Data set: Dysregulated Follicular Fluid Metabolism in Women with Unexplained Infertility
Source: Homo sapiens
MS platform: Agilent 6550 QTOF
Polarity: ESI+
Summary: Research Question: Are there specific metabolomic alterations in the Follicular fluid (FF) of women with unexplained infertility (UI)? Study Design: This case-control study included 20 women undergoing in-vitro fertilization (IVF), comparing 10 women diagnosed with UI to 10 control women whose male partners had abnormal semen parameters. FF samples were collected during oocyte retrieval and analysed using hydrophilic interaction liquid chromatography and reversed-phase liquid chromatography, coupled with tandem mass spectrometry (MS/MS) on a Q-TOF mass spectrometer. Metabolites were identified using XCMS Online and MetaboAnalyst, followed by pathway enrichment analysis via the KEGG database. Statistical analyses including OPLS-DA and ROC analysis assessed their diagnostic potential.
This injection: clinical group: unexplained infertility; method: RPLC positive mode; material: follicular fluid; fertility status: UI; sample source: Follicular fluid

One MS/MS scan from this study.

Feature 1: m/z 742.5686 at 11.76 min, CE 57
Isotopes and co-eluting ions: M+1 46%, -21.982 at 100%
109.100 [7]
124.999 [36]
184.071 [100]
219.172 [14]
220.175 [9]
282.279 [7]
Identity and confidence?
[M+H]+ of PC O-34:3, C42H80NO7P (rule-based lipid annotation). Sum composition; the individual chains are not resolved.
Peak formulas, by exact mass: 109.100 C8H13+; 124.999 C2H6O4P+; 184.071 C5H15NO4P+; 282.279 C18H36NO+
